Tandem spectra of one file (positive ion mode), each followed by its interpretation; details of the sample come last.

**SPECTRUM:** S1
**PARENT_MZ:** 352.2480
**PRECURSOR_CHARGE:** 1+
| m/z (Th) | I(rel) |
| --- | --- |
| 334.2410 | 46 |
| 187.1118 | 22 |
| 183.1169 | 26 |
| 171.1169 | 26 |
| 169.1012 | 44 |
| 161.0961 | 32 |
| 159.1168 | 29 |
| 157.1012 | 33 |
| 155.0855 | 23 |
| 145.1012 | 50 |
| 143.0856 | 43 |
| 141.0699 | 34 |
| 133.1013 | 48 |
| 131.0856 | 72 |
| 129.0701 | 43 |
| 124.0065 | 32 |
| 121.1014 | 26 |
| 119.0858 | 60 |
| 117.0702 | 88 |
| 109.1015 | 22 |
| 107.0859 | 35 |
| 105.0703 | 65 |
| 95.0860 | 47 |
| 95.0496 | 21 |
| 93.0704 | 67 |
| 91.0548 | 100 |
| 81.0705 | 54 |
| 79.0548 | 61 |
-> Ion C20H34NO4+, likely [M+NH4]+ of C20H30O4; structure open. Retention time: 9.7 min.
Assigned peaks: 79.0548 C6H7+; 81.0705 C6H9+; 91.0548 C7H7+; 93.0704 C7H9+; 95.0496 C6H7O+; 95.0860 C7H11+; 105.0703 C8H9+; 107.0859 C8H11+; 109.1015 C8H13+; 117.0702 C9H9+; 119.0858 C9H11+; 121.1014 C9H13+; 129.0701 C10H9+; 131.0856 C10H11+; 133.1013 C10H13+; 141.0699 C11H9+; 143.0856 C11H11+; 145.1012 C11H13+; 155.0855 C12H11+ loss of C8H23NO4; 157.1012 C12H13+ loss of C8H21NO4; 159.1168 C12H15+ loss of C8H19NO4; 161.0961 C11H13O+ loss of C9H21NO3; 169.1012 C13H13+ loss of C7H21NO4; 171.1169 C13H15+ loss of C7H19NO4; 183.1169 C14H15+ loss of C6H19NO4; 187.1118 C13H15O+ loss of C7H19NO3

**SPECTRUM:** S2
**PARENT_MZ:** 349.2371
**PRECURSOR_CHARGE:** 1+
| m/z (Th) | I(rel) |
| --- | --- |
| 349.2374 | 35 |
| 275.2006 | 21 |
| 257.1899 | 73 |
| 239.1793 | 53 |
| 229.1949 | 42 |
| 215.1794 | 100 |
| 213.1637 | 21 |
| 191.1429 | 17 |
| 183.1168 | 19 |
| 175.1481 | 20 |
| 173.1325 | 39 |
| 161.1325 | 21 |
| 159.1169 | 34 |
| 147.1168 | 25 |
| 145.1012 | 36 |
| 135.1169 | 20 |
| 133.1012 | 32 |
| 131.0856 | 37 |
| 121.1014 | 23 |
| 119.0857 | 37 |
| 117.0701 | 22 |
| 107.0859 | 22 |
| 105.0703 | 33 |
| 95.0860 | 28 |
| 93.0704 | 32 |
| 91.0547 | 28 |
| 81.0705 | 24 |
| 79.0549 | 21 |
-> The ion is C21H33O4+. Retention time: 9.6 min.
Assigned peaks: 79.0549 C6H7+; 81.0705 C6H9+; 91.0547 C7H7+; 93.0704 C7H9+; 95.0860 C7H11+; 105.0703 C8H9+; 107.0859 C8H11+; 117.0701 C9H9+; 119.0857 C9H11+; 121.1014 C9H13+; 131.0856 C10H11+; 133.1012 C10H13+; 135.1169 C10H15+; 145.1012 C11H13+; 147.1168 C11H15+; 159.1169 C12H15+ loss of C9H18O4; 161.1325 C12H17+ loss of C9H16O4; 173.1325 C13H17+ loss of C8H16O4; 175.1481 C13H19+ loss of C8H14O4; 183.1168 C14H15+ loss of C7H18O4; 191.1429 C13H19O+ loss of C8H14O3; 213.1637 C16H21+ loss of C5H12O4; 215.1794 C16H23+ loss of C5H10O4; 229.1949 C17H25+ loss of C4H8O4; 239.1793 C18H23+ loss of C3H10O4; 257.1899 C18H25O+ loss of C3H8O3; 275.2006 C18H27O2+ loss of C3H6O2; 349.2374 C21H33O4+ (precursor)

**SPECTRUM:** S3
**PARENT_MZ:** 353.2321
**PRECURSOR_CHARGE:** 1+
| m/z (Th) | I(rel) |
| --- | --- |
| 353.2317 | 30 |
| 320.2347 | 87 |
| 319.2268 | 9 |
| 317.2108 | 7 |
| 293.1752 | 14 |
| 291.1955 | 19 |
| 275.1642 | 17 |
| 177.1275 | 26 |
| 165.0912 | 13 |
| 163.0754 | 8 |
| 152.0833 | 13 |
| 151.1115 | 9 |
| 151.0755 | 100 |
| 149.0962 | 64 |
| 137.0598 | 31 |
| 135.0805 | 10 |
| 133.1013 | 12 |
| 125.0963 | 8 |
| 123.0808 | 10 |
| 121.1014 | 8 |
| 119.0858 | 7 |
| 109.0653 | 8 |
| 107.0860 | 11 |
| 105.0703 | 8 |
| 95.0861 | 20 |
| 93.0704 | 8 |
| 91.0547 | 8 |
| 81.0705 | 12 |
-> The ion is C20H33O5+. Retention time: 9.5 min.
Assigned peaks: 81.0705 C6H9+; 91.0547 C7H7+; 93.0704 C7H9+; 95.0861 C7H11+; 105.0703 C8H9+; 107.0860 C8H11+; 109.0653 C7H9O+; 119.0858 C9H11+; 121.1014 C9H13+; 123.0808 C8H11O+; 125.0963 C8H13O+; 133.1013 C10H13+; 135.0805 C9H11O+; 137.0598 C8H9O2+; 149.0962 C10H13O+; 151.0755 C9H11O2+; 151.1115 C10H15O+; 152.0833 C9H12O2+•; 163.0754 C10H11O2+ loss of C10H22O3; 165.0912 C10H13O2+ loss of C10H20O3; 177.1275 C12H17O+ loss of C8H16O4; 275.1642 C17H23O3+ loss of C3H10O2; 291.1955 C18H27O3+ loss of C2H6O2; 293.1752 C17H25O4+ loss of C3H8O; 317.2108 C20H29O3+ loss of 2 H2O; 353.2317 C20H33O5+ (precursor)

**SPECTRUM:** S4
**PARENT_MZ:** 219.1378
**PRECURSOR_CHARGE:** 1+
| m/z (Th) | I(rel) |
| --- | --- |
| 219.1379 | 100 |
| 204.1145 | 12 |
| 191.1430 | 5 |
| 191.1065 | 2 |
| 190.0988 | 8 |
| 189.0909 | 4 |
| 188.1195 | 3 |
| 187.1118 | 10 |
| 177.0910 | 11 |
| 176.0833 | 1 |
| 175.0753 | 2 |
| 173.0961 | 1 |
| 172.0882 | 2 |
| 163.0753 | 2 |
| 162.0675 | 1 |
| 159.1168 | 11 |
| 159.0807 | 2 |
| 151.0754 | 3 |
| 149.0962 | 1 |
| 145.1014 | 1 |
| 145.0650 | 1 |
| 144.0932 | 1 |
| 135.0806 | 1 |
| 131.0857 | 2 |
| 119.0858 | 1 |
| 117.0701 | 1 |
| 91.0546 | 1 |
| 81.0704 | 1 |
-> The ion is C14H19O2+. Retention time: 9.5 min.
Assigned peaks: 81.0704 C6H9+ loss of C8H10O2; 91.0546 C7H7+ loss of C7H12O2; 117.0701 C9H9+ loss of C5H10O2; 119.0858 C9H11+ loss of C5H8O2; 131.0857 C10H11+ loss of C4H8O2; 135.0806 C9H11O+ loss of C5H8O; 145.0650 C10H9O+ loss of C4H10O; 145.1014 C11H13+ loss of C3H6O2; 149.0962 C10H13O+ loss of C4H6O; 151.0754 C9H11O2+ loss of C5H8; 159.0807 C11H11O+ loss of C3H8O; 159.1168 C12H15+ loss of C2H4O2; 163.0753 C10H11O2+ loss of C4H8; 172.0882 C12H12O+•; 173.0961 C12H13O+ loss of C2H6O; 175.0753 C11H11O2+ loss of C3H8; 177.0910 C11H13O2+ loss of C3H6; 187.1118 C13H15O+ loss of CH4O; 188.1195 C13H16O+•; 189.0909 C12H13O2+ loss of C2H6; 190.0988 C12H14O2+•; 191.1065 C12H15O2+ loss of C2H4; 191.1430 C13H19O+ loss of CO; 204.1145 C13H16O2+•; 219.1379 C14H19O2+ (precursor)

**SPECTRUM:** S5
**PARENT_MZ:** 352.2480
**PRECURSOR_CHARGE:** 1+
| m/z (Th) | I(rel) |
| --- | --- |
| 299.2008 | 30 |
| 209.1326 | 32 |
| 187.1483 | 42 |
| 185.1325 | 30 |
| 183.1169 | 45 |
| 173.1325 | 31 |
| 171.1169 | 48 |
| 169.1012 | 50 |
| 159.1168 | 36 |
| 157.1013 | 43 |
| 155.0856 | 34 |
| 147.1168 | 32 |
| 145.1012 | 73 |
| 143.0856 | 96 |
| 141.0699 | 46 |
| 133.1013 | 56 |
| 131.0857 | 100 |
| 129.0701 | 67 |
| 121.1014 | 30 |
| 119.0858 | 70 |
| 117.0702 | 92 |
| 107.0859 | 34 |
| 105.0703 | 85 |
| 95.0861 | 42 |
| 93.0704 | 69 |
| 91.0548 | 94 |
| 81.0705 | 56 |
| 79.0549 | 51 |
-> Ion C20H34NO4+, likely [M+NH4]+ of C20H30O4; structure open. Retention time: 9.3 min.
Assigned peaks: 79.0549 C6H7+; 81.0705 C6H9+; 91.0548 C7H7+; 93.0704 C7H9+; 95.0861 C7H11+; 105.0703 C8H9+; 107.0859 C8H11+; 117.0702 C9H9+; 119.0858 C9H11+; 121.1014 C9H13+; 129.0701 C10H9+; 131.0857 C10H11+; 133.1013 C10H13+; 141.0699 C11H9+; 143.0856 C11H11+; 145.1012 C11H13+; 147.1168 C11H15+; 155.0856 C12H11+ loss of C8H23NO4; 157.1013 C12H13+ loss of C8H21NO4; 159.1168 C12H15+ loss of C8H19NO4; 169.1012 C13H13+ loss of C7H21NO4; 171.1169 C13H15+ loss of C7H19NO4; 173.1325 C13H17+ loss of C7H17NO4; 183.1169 C14H15+ loss of C6H19NO4; 185.1325 C14H17+ loss of C6H17NO4; 187.1483 C14H19+ loss of C6H15NO4; 299.2008 C20H27O2+ loss of 2 H2O + NH3

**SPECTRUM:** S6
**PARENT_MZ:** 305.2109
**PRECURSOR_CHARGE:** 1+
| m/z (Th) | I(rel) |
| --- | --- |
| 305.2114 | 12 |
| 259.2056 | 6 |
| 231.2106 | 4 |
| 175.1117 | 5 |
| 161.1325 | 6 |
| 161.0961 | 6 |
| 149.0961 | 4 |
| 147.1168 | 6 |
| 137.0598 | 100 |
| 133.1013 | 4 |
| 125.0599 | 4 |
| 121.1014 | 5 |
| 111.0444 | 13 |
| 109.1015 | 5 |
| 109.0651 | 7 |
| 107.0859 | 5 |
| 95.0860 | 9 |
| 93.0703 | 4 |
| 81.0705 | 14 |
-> The ion is C19H29O3+. Retention time: 9.7 min.
Assigned peaks: 81.0705 C6H9+; 93.0703 C7H9+; 95.0860 C7H11+; 107.0859 C8H11+ loss of C11H18O3; 109.0651 C7H9O+ loss of C12H20O2; 109.1015 C8H13+ loss of C11H16O3; 111.0444 C6H7O2+ loss of C13H22O; 121.1014 C9H13+ loss of C10H16O3; 125.0599 C7H9O2+ loss of C12H20O; 133.1013 C10H13+ loss of C9H16O3; 137.0598 C8H9O2+ loss of C11H20O; 147.1168 C11H15+ loss of C8H14O3; 149.0961 C10H13O+ loss of C9H16O2; 161.0961 C11H13O+ loss of C8H16O2; 161.1325 C12H17+ loss of C7H12O3; 175.1117 C12H15O+ loss of C7H14O2; 231.2106 C17H27+ loss of C2H2O3; 259.2056 C18H27O+ loss of CH2O2; 305.2114 C19H29O3+ (precursor)

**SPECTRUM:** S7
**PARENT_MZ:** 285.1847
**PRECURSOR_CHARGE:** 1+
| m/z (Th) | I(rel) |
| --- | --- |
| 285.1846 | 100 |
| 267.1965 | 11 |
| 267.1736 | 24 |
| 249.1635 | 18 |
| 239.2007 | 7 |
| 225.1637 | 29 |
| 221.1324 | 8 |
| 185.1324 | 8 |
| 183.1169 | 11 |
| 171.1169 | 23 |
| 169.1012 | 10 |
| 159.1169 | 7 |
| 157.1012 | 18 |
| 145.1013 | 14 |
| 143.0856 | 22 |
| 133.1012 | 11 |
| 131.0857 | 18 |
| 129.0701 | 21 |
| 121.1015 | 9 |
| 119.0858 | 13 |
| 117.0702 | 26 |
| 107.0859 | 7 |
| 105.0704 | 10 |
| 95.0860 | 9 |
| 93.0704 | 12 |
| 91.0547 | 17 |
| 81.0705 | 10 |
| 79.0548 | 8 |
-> The ion is C19H25O2+. Possibly formed in the source. Retention time: 9.3 min.
Assigned peaks: 79.0548 C6H7+; 81.0705 C6H9+; 91.0547 C7H7+ loss of C12H18O2; 93.0704 C7H9+ loss of C12H16O2; 95.0860 C7H11+ loss of C12H14O2; 105.0704 C8H9+ loss of C11H16O2; 107.0859 C8H11+ loss of C11H14O2; 117.0702 C9H9+ loss of C10H16O2; 119.0858 C9H11+ loss of C10H14O2; 121.1015 C9H13+ loss of C10H12O2; 129.0701 C10H9+ loss of C9H16O2; 131.0857 C10H11+ loss of C9H14O2; 133.1012 C10H13+ loss of C9H12O2; 143.0856 C11H11+ loss of C8H14O2; 145.1013 C11H13+ loss of C8H12O2; 157.1012 C12H13+ loss of C7H12O2; 159.1169 C12H15+ loss of C7H10O2; 169.1012 C13H13+ loss of C6H12O2; 171.1169 C13H15+ loss of C6H10O2; 183.1169 C14H15+ loss of C5H10O2; 185.1324 C14H17+ loss of C5H8O2; 221.1324 C17H17+ loss of C2H8O2; 225.1637 C17H21+ loss of C2H4O2; 249.1635 C19H21+ loss of 2 H2O; 285.1846 C19H25O2+ (precursor)

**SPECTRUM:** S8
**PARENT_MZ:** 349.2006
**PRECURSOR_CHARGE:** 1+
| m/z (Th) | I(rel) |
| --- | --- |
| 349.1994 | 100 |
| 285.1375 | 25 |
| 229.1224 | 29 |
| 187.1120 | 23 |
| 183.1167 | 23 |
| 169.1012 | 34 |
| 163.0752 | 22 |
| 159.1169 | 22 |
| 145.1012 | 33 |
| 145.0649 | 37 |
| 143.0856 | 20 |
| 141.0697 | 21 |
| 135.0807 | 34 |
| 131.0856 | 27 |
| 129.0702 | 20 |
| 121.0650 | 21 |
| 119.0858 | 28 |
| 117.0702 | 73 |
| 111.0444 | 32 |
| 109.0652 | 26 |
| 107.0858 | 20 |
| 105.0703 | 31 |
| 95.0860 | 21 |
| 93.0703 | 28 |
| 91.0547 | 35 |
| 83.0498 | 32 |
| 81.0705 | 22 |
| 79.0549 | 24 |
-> The ion is C20H29O5+. Retention time: 9.0 min.
Assigned peaks: 79.0549 C6H7+; 81.0705 C6H9+; 83.0498 C5H7O+; 91.0547 C7H7+; 93.0703 C7H9+; 95.0860 C7H11+; 105.0703 C8H9+; 107.0858 C8H11+; 109.0652 C7H9O+; 111.0444 C6H7O2+; 117.0702 C9H9+; 119.0858 C9H11+; 121.0650 C8H9O+; 129.0702 C10H9+; 131.0856 C10H11+; 135.0807 C9H11O+; 141.0697 C11H9+; 143.0856 C11H11+; 145.0649 C10H9O+; 145.1012 C11H13+; 159.1169 C12H15+ loss of C8H14O5; 163.0752 C10H11O2+ loss of C10H18O3; 169.1012 C13H13+ loss of C7H16O5; 183.1167 C14H15+ loss of C6H14O5; 187.1120 C13H15O+ loss of C7H14O4; 229.1224 C15H17O2+ loss of C5H12O3; 349.1994 C20H29O5+ (precursor)

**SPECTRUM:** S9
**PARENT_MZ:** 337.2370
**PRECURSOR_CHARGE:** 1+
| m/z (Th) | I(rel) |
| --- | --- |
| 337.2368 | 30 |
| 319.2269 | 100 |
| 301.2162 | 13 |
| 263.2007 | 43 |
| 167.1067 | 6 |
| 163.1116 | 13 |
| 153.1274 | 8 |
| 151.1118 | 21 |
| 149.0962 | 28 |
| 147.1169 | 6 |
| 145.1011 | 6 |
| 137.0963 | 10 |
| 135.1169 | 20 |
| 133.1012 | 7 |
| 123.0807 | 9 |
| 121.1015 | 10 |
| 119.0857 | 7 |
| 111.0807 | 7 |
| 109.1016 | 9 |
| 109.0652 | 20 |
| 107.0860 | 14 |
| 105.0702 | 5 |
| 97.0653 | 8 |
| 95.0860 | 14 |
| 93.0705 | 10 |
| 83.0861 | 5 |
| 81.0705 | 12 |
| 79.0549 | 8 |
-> The ion is C20H33O4+. Retention time: 9.3 min.
Assigned peaks: 79.0549 C6H7+; 81.0705 C6H9+; 83.0861 C6H11+; 93.0705 C7H9+; 95.0860 C7H11+; 97.0653 C6H9O+; 105.0702 C8H9+; 107.0860 C8H11+; 109.0652 C7H9O+; 109.1016 C8H13+; 111.0807 C7H11O+; 119.0857 C9H11+; 121.1015 C9H13+; 123.0807 C8H11O+; 133.1012 C10H13+; 135.1169 C10H15+; 137.0963 C9H13O+; 145.1011 C11H13+ loss of C9H20O4; 147.1169 C11H15+ loss of C9H18O4; 149.0962 C10H13O+ loss of C10H20O3; 151.1118 C10H15O+ loss of C10H18O3; 153.1274 C10H17O+ loss of C10H16O3; 163.1116 C11H15O+ loss of C9H18O3; 167.1067 C10H15O2+ loss of C10H18O2; 263.2007 C17H27O2+ loss of C3H6O2; 301.2162 C20H29O2+ loss of 2 H2O; 319.2269 C20H31O3+ loss of H2O; 337.2368 C20H33O4+ (precursor)

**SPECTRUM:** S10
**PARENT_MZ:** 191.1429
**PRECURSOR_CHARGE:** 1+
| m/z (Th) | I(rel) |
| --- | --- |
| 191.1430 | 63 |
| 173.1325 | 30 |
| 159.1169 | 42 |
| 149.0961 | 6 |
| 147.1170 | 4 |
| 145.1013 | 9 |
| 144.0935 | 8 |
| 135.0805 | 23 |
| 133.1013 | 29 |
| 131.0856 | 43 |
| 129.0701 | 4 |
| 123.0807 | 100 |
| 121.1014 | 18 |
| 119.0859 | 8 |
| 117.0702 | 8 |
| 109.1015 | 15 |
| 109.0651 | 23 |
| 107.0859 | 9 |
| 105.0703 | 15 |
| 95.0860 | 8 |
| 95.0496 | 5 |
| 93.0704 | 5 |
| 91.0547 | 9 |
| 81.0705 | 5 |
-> The ion is C13H19O+. Retention time: 9.5 min.
Assigned peaks: 81.0705 C6H9+ loss of C7H10O; 91.0547 C7H7+ loss of C6H12O; 93.0704 C7H9+ loss of C6H10O; 95.0496 C6H7O+ loss of C7H12; 95.0860 C7H11+ loss of C6H8O; 105.0703 C8H9+ loss of C5H10O; 107.0859 C8H11+ loss of C5H8O; 109.0651 C7H9O+ loss of C6H10; 109.1015 C8H13+ loss of C5H6O; 117.0702 C9H9+ loss of C4H10O; 119.0859 C9H11+ loss of C4H8O; 121.1014 C9H13+ loss of C4H6O; 123.0807 C8H11O+ loss of C5H8; 129.0701 C10H9+ loss of C3H10O; 131.0856 C10H11+ loss of C3H8O; 133.1013 C10H13+ loss of C3H6O; 135.0805 C9H11O+ loss of C4H8; 145.1013 C11H13+ loss of C2H6O; 147.1170 C11H15+ loss of C2H4O; 149.0961 C10H13O+ loss of C3H6; 159.1169 C12H15+ loss of CH4O; 173.1325 C13H17+ loss of H2O; 191.1430 C13H19O+ (precursor)

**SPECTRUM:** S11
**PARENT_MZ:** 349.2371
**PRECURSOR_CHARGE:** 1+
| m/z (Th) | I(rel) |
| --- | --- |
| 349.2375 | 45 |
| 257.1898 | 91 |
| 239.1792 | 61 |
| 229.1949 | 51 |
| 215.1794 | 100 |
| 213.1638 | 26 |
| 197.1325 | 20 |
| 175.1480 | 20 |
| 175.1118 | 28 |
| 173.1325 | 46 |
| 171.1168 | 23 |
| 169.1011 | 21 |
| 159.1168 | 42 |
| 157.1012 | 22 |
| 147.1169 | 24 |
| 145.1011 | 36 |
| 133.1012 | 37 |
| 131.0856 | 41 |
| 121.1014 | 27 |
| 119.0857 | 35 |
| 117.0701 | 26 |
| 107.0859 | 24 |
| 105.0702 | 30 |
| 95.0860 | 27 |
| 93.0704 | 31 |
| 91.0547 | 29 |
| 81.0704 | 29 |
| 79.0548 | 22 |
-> The ion is C21H33O4+. Retention time: 9.2 min.
Assigned peaks: 79.0548 C6H7+; 81.0704 C6H9+; 91.0547 C7H7+; 93.0704 C7H9+; 95.0860 C7H11+; 105.0702 C8H9+; 107.0859 C8H11+; 117.0701 C9H9+; 119.0857 C9H11+; 121.1014 C9H13+; 131.0856 C10H11+; 133.1012 C10H13+; 145.1011 C11H13+; 147.1169 C11H15+; 157.1012 C12H13+ loss of C9H20O4; 159.1168 C12H15+ loss of C9H18O4; 169.1011 C13H13+ loss of C8H20O4; 171.1168 C13H15+ loss of C8H18O4; 173.1325 C13H17+ loss of C8H16O4; 175.1118 C12H15O+ loss of C9H18O3; 175.1480 C13H19+ loss of C8H14O4; 213.1638 C16H21+ loss of C5H12O4; 215.1794 C16H23+ loss of C5H10O4; 229.1949 C17H25+ loss of C4H8O4; 239.1792 C18H23+ loss of C3H10O4; 257.1898 C18H25O+ loss of C3H8O3; 349.2375 C21H33O4+ (precursor)

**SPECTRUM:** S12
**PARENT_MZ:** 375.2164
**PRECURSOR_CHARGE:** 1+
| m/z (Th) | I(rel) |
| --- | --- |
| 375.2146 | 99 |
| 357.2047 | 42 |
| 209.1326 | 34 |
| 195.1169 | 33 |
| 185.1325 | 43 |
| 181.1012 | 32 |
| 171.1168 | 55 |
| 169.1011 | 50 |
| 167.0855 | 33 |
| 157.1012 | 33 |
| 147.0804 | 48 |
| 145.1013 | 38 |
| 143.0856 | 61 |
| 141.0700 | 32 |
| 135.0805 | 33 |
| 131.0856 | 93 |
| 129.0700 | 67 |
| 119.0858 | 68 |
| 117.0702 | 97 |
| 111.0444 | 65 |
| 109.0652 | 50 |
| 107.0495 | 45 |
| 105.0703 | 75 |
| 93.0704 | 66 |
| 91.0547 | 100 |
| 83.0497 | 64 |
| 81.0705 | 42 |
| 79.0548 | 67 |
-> Unassigned. Retention time: 9.5 min.

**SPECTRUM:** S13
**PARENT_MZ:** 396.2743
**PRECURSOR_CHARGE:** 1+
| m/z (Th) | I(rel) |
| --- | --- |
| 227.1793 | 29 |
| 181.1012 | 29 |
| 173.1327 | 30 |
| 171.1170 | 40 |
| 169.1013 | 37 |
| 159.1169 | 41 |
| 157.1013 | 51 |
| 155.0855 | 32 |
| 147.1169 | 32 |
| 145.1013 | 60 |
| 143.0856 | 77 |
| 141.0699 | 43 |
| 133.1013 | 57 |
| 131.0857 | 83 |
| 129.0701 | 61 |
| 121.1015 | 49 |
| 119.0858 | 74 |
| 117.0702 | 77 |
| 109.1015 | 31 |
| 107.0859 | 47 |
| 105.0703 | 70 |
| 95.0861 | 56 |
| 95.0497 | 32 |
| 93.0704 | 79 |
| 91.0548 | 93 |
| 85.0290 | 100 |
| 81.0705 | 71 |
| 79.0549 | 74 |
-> The ion is C22H38NO5+. Retention time: 9.3 min.
Assigned peaks: 79.0549 C6H7+; 81.0705 C6H9+; 85.0290 C4H5O2+; 91.0548 C7H7+; 93.0704 C7H9+; 95.0497 C6H7O+; 95.0861 C7H11+; 105.0703 C8H9+; 107.0859 C8H11+; 109.1015 C8H13+; 117.0702 C9H9+; 119.0858 C9H11+; 121.1015 C9H13+; 129.0701 C10H9+; 131.0857 C10H11+; 133.1013 C10H13+; 141.0699 C11H9+; 143.0856 C11H11+; 145.1013 C11H13+; 147.1169 C11H15+; 155.0855 C12H11+; 157.1013 C12H13+; 159.1169 C12H15+; 169.1013 C13H13+; 171.1170 C13H15+; 173.1327 C13H17+; 181.1012 C14H13+

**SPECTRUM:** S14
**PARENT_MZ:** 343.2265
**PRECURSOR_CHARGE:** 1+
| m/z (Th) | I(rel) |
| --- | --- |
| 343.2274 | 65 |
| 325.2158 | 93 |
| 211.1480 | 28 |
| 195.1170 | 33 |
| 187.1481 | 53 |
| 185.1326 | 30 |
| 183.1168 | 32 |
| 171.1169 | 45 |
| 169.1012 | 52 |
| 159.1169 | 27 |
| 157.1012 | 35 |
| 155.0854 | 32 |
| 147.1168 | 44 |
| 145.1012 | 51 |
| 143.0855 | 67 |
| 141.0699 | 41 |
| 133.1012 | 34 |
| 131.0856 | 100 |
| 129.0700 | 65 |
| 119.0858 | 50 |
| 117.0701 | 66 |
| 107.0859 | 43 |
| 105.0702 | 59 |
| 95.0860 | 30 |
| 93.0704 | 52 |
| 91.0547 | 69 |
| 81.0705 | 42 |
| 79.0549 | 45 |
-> The ion is C22H31O3+. Retention time: 9.4 min.
Assigned peaks: 79.0549 C6H7+; 81.0705 C6H9+; 91.0547 C7H7+; 93.0704 C7H9+; 95.0860 C7H11+; 105.0702 C8H9+; 107.0859 C8H11+; 117.0701 C9H9+; 119.0858 C9H11+; 129.0700 C10H9+; 131.0856 C10H11+; 133.1012 C10H13+; 141.0699 C11H9+; 143.0855 C11H11+; 145.1012 C11H13+ loss of C11H18O3; 147.1168 C11H15+ loss of C11H16O3; 155.0854 C12H11+ loss of C10H20O3; 157.1012 C12H13+ loss of C10H18O3; 159.1169 C12H15+ loss of C10H16O3; 169.1012 C13H13+ loss of C9H18O3; 171.1169 C13H15+ loss of C9H16O3; 183.1168 C14H15+ loss of C8H16O3; 185.1326 C14H17+ loss of C8H14O3; 187.1481 C14H19+ loss of C8H12O3; 195.1170 C15H15+ loss of C7H16O3; 211.1480 C16H19+ loss of C6H12O3; 325.2158 C22H29O2+ loss of H2O; 343.2274 C22H31O3+ (precursor)

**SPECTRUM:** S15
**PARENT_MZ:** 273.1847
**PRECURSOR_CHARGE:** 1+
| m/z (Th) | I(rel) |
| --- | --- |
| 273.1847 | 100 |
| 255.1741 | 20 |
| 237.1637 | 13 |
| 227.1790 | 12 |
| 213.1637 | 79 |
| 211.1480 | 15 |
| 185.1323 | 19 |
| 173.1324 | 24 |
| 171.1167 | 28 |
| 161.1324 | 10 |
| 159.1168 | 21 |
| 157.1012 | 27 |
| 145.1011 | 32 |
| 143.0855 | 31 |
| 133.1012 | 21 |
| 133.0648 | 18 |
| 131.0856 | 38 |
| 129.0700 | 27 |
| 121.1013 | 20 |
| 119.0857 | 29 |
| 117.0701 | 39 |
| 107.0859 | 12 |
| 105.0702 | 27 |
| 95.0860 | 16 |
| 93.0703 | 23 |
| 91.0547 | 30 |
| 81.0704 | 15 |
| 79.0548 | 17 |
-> The ion is C18H25O2+. Retention time: 9.5 min.
Assigned peaks: 79.0548 C6H7+ loss of C12H18O2; 81.0704 C6H9+ loss of C12H16O2; 91.0547 C7H7+ loss of C11H18O2; 93.0703 C7H9+ loss of C11H16O2; 95.0860 C7H11+ loss of C11H14O2; 105.0702 C8H9+ loss of C10H16O2; 107.0859 C8H11+ loss of C10H14O2; 117.0701 C9H9+ loss of C9H16O2; 119.0857 C9H11+ loss of C9H14O2; 121.1013 C9H13+ loss of C9H12O2; 129.0700 C10H9+ loss of C8H16O2; 131.0856 C10H11+ loss of C8H14O2; 133.0648 C9H9O+ loss of C9H16O; 133.1012 C10H13+ loss of C8H12O2; 143.0855 C11H11+ loss of C7H14O2; 145.1011 C11H13+ loss of C7H12O2; 157.1012 C12H13+ loss of C6H12O2; 159.1168 C12H15+ loss of C6H10O2; 161.1324 C12H17+ loss of C6H8O2; 171.1167 C13H15+ loss of C5H10O2; 173.1324 C13H17+ loss of C5H8O2; 185.1323 C14H17+ loss of C4H8O2; 211.1480 C16H19+ loss of C2H6O2; 213.1637 C16H21+ loss of C2H4O2; 227.1790 C17H23+ loss of CH2O2; 237.1637 C18H21+ loss of 2 H2O; 255.1741 C18H23O+ loss of H2O; 273.1847 C18H25O2+ (precursor)

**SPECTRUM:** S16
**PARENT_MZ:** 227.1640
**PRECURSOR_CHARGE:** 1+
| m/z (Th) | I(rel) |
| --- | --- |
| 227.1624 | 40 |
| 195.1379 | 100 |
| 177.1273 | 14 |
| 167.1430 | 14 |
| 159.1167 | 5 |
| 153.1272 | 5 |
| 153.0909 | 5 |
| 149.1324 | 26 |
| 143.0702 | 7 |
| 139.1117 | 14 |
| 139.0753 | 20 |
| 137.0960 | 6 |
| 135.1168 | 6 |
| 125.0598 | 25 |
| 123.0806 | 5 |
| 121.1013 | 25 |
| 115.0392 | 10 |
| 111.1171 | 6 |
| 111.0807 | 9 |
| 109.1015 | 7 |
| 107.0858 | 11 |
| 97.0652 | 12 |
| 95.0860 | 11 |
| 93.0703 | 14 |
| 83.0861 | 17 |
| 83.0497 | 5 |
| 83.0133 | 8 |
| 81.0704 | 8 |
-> Ion C13H23O3+, likely [M+H]+ of C13H22O3; structure open. Retention time: 9.7 min.
Assigned peaks: 81.0704 C6H9+ loss of C7H14O3; 83.0133 C4H3O2+ loss of C9H20O; 83.0497 C5H7O+ loss of C8H16O2; 83.0861 C6H11+ loss of C7H12O3; 93.0703 C7H9+ loss of C6H14O3; 95.0860 C7H11+ loss of C6H12O3; 97.0652 C6H9O+ loss of C7H14O2; 107.0858 C8H11+ loss of C5H12O3; 109.1015 C8H13+ loss of C5H10O3; 111.0807 C7H11O+ loss of C6H12O2; 111.1171 C8H15+ loss of C5H8O3; 115.0392 C5H7O3+ loss of C8H16; 121.1013 C9H13+ loss of C4H10O3; 123.0806 C8H11O+ loss of C5H12O2; 125.0598 C7H9O2+ loss of C6H14O; 135.1168 C10H15+ loss of C3H8O3; 137.0960 C9H13O+ loss of C4H10O2; 139.0753 C8H11O2+ loss of C5H12O; 139.1117 C9H15O+ loss of C4H8O2; 143.0702 C7H11O3+ loss of C6H12; 149.1324 C11H17+ loss of C2H6O3; 153.0909 C9H13O2+ loss of C4H10O; 153.1272 C10H17O+ loss of C3H6O2; 159.1167 C12H15+ loss of CH8O3; 167.1430 C11H19O+ loss of C2H4O2; 177.1273 C12H17O+ loss of CH6O2; 195.1379 C12H19O2+ loss of CH4O; 227.1624 C13H23O3+ (precursor)

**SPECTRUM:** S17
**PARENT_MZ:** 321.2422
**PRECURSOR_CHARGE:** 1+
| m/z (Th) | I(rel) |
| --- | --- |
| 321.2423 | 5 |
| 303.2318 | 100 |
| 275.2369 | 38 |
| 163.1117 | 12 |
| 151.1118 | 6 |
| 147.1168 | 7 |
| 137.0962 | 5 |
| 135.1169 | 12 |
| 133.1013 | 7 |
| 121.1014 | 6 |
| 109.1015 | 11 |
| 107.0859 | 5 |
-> Ion C20H33O3+, likely [M+H]+ of C20H32O3; structure open. Retention time: 9.5 min.
Ranked candidates for C20H32O3 [M+H]+: 12,15-Epoxy-13,14-dimethyloctadeca-12,14,16-trienoic acid, CC=Cc1oc(CCCCCCCCCCC(=O)O)c(C)c1C (0.41); 6-Oxocativic acid, CC1=CC(=O)C2C(C)(C)CCCC2(C)C1CCC(C)CC(=O)O (0.06); something else (0.53)
Assigned peaks: 107.0859 C8H11+; 109.1015 C8H13+; 121.1014 C9H13+; 133.1013 C10H13+ loss of C10H20O3; 135.1169 C10H15+ loss of C10H18O3; 137.0962 C9H13O+ loss of C11H20O2; 147.1168 C11H15+ loss of C9H18O3; 151.1118 C10H15O+ loss of C10H18O2; 163.1117 C11H15O+ loss of C9H18O2; 275.2369 C19H31O+ loss of CH2O2; 303.2318 C20H31O2+ loss of H2O; 321.2423 C20H33O3+ (precursor)

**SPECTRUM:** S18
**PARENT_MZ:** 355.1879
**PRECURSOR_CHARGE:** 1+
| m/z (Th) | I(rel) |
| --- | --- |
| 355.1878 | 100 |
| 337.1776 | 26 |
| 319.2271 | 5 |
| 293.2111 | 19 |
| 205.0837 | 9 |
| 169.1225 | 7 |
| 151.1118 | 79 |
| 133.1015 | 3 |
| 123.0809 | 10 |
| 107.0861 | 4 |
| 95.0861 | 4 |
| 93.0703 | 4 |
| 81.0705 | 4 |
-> Ion C20H28NaO4+, likely [M+Na]+ of C20H28O4; structure open. Retention time: 9.1 min.
Assigned peaks: 81.0705 C6H9+; 93.0703 C7H9+; 95.0861 C7H11+; 107.0861 C8H11+; 123.0809 C8H11O+; 133.1015 C10H13+; 151.1118 C10H15O+; 169.1225 C10H17O2+ loss of C10H11NaO2; 205.0837 C10H14NaO3+ loss of C10H14O; 337.1776 C20H26NaO3+ loss of H2O; 355.1878 C20H28NaO4+ (precursor)

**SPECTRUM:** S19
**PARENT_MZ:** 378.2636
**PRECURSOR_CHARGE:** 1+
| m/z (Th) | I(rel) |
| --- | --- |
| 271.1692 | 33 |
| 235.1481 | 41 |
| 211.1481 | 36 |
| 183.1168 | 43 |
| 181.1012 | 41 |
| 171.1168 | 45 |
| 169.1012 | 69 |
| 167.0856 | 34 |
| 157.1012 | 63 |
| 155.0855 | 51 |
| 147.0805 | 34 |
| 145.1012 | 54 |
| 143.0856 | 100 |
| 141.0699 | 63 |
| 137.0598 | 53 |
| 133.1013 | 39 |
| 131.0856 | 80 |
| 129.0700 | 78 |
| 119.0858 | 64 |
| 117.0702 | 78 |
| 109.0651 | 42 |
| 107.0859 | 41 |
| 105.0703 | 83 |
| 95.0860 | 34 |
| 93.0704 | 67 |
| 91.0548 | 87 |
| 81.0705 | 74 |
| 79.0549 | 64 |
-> Ion C22H36NO4+, likely [M+NH4]+ of C22H32O4; structure open. Retention time: 9.6 min.
Ranked candidates for C22H32O4 [M+NH4]+: Iloprost, CC#CCC(C)C(O)C=CC1C(O)CC2CC(=CCCCC(=O)O)CC21 (0.47); something else (0.53)
Assigned peaks: 79.0549 C6H7+; 81.0705 C6H9+; 91.0548 C7H7+; 93.0704 C7H9+; 95.0860 C7H11+; 105.0703 C8H9+; 107.0859 C8H11+; 109.0651 C7H9O+; 117.0702 C9H9+; 119.0858 C9H11+; 129.0700 C10H9+; 131.0856 C10H11+; 133.1013 C10H13+; 137.0598 C8H9O2+; 141.0699 C11H9+; 143.0856 C11H11+; 145.1012 C11H13+; 147.0805 C10H11O+; 155.0855 C12H11+; 157.1012 C12H13+; 167.0856 C13H11+; 169.1012 C13H13+; 171.1168 C13H15+; 181.1012 C14H13+ loss of C8H23NO4; 183.1168 C14H15+ loss of C8H21NO4

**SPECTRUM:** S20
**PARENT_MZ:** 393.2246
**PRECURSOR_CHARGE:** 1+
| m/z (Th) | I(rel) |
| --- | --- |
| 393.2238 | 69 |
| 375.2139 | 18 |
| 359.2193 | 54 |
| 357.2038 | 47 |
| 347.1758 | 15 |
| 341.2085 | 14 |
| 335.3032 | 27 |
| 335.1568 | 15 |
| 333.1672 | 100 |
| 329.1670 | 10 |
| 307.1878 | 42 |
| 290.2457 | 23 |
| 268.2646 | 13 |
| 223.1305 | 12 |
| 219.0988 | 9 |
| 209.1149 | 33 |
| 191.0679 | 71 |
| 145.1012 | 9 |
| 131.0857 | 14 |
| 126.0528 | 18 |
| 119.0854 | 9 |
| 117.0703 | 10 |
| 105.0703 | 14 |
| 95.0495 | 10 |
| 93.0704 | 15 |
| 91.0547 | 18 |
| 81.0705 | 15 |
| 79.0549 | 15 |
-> Ion C20H34NaO6+, likely [M+Na]+ of C20H34O6; structure open. Retention time: 9.6 min.
Assigned peaks: 79.0549 C6H7+; 81.0705 C6H9+; 91.0547 C7H7+; 93.0704 C7H9+; 95.0495 C6H7O+; 105.0703 C8H9+; 117.0703 C9H9+; 119.0854 C9H11+; 131.0857 C10H11+; 145.1012 C11H13+; 191.0679 C9H12NaO3+; 209.1149 C10H18NaO3+ loss of C10H16O3; 219.0988 C11H16NaO3+ loss of C9H18O3; 223.1305 C11H20NaO3+ loss of C9H14O3; 307.1878 C16H28NaO4+ loss of C4H6O2; 333.1672 C17H26NaO5+ loss of C3H8O; 375.2139 C20H32NaO5+ loss of H2O; 393.2238 C20H34NaO6+ (precursor)

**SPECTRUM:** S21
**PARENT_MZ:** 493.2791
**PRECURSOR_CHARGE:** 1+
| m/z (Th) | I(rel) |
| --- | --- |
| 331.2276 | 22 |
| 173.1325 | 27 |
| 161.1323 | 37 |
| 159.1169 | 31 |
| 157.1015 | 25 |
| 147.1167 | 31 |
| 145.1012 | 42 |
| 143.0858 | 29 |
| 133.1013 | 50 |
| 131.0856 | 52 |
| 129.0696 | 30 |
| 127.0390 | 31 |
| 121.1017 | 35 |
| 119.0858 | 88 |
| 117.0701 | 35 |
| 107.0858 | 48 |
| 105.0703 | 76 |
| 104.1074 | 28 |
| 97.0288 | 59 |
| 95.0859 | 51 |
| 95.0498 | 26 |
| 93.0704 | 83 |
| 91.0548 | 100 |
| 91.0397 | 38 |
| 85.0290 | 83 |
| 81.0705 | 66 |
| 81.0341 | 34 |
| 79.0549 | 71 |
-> The ion is C27H41O8+. Retention time: 9.7 min.
Assigned peaks: 79.0549 C6H7+; 81.0341 C5H5O+; 81.0705 C6H9+; 85.0290 C4H5O2+; 91.0397 C3H7O3+; 91.0548 C7H7+; 93.0704 C7H9+; 95.0498 C6H7O+; 95.0859 C7H11+; 97.0288 C5H5O2+; 105.0703 C8H9+; 107.0858 C8H11+; 117.0701 C9H9+; 119.0858 C9H11+; 121.1017 C9H13+; 127.0390 C6H7O3+; 129.0696 C10H9+; 131.0856 C10H11+; 133.1013 C10H13+; 143.0858 C11H11+; 145.1012 C11H13+; 147.1167 C11H15+; 157.1015 C12H13+; 159.1169 C12H15+; 161.1323 C12H17+; 173.1325 C13H17+; 331.2276 C21H31O3+ loss of C6H10O5

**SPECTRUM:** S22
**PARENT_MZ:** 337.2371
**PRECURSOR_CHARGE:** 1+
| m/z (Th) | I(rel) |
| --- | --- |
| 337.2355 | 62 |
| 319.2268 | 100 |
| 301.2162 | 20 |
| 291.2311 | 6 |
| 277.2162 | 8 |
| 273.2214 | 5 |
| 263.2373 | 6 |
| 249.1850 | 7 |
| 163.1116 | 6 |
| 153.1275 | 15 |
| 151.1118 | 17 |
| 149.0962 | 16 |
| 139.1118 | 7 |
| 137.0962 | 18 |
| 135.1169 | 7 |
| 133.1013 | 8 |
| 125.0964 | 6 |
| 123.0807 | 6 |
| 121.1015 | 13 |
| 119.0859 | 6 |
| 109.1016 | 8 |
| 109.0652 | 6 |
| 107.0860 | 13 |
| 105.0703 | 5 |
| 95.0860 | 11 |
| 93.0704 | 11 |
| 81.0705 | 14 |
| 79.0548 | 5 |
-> No confident match or formula. Retention time: 9.6 min.

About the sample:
Source given for the study: Lingulodinium
Mass spectrometer: Q Exactive
Study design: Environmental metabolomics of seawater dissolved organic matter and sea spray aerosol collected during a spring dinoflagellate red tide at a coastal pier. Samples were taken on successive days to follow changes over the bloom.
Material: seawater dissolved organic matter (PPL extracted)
Setting: coastal pier, red tide bloom
Method: positive mode
Title: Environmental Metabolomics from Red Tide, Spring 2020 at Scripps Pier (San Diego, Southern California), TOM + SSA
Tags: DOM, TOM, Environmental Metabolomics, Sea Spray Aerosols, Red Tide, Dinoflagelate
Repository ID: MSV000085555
